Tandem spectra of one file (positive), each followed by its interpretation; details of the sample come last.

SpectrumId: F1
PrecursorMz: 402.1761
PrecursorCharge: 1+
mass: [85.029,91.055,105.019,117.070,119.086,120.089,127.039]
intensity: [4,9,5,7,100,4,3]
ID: Assigned ions: 119.086 C9H11+, 117.070 C9H9+, 91.055 C7H7+. C18H28NO9+; most likely C18H24O9 as [M+NH4]+. No structure assigned. Estimated probability 0.98. Energy setting: 27.5.

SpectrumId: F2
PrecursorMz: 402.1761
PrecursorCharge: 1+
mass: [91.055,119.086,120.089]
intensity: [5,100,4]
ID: C18H28NO9+; most likely C18H24O9 as [M+NH4]+. No structure assigned. Estimated probability 0.99. Energy setting: 27.5.

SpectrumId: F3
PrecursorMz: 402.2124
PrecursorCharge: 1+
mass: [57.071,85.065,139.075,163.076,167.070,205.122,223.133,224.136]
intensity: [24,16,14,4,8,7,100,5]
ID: C19H32NO8+; most likely C19H28O8 as [M+NH4]+. No structure assigned. Likely class: Organooxygen compounds. Estimated probability 0.98. Energy setting: 27.5.

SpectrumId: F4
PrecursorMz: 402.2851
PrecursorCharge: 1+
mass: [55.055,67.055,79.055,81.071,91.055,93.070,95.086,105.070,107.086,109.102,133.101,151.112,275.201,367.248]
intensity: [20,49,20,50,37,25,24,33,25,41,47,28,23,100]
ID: C21H40NO6+; most likely C21H36O6 as [M+NH4]+. No structure assigned. Estimated probability 0.98. Energy setting: 27.5.

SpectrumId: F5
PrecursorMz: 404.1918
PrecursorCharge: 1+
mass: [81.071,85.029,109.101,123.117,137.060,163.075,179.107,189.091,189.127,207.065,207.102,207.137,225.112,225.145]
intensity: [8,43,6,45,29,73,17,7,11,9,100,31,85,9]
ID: C18H30NO9+; most likely C18H26O9 as [M+NH4]+. No structure assigned. Estimated probability 0.99. Energy setting: 27.5.

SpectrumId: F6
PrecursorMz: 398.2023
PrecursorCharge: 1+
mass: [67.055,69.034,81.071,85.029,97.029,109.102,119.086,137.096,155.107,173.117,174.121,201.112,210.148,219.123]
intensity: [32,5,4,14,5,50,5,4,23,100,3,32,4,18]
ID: C16H32NO10+; most likely C16H28O10 as [M+NH4]+. No structure assigned. Estimated probability 0.98. Energy setting: 27.5.

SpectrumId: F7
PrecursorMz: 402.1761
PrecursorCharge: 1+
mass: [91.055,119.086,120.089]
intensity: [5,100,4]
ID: C18H28NO9+; most likely C18H24O9 as [M+NH4]+. No structure assigned. Estimated probability 0.99. Energy setting: 27.5.

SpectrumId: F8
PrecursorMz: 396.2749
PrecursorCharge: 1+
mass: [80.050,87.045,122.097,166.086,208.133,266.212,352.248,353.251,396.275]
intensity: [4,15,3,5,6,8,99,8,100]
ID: Peaks explained: 352.248 C20H34NO4+, 266.212 C16H28NO2+, 208.133 C12H18NO2+, 166.086 C9H12NO2+, 87.045 C4H7O2+. Composition C22H38NO5+; not identified further. Estimated probability 0.96. Energy setting: 27.5.

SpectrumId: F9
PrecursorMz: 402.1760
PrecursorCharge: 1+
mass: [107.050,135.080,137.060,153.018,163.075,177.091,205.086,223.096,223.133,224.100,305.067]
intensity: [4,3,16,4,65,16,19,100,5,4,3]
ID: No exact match. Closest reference: Cnidioside A, O=C(O)CCc1cc2ccoc2cc1OC1OC(CO)C(O)C(O)C1O ([M+NH4]+ 386.1446), shifted by +16.0313 (+CH4). Likely C18H24O9, observed as [M+NH4]+. The scaffold is a hypothesis. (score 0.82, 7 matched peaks). Energy setting: 27.5.

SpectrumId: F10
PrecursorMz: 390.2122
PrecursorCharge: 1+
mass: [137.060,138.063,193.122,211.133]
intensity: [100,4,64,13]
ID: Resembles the [M+NH4]+ spectrum of Dihydroconiferin (COc1cc(CCCO)ccc1OC1OC(CO)C(O)C(O)C1O, m/z 362.1809); the precursor differs by +C2H4. Likely C18H28O8, observed as [M+NH4]+. Treat the relationship as a lead only. Energy setting: 27.5.

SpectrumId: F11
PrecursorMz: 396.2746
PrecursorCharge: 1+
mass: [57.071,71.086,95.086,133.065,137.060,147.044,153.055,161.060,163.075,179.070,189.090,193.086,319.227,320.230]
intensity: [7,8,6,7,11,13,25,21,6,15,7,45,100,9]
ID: Composition C22H38NO5+; not identified further. Estimated probability 0.90. Energy setting: 27.5.

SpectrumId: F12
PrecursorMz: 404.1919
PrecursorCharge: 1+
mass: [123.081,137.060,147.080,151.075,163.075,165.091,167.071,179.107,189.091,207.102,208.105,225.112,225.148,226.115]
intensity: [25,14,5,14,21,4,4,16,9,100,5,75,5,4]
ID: C18H30NO9+; most likely C18H26O9 as [M+NH4]+. No structure assigned. Estimated probability 0.98. Energy setting: 27.5.

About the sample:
Source given for the study: Ardisia japonica
Mass spectrometer: Q Exactive
Dataset: Reference metabolome of Ardisia japonica, several tissues, redundant spectra removed
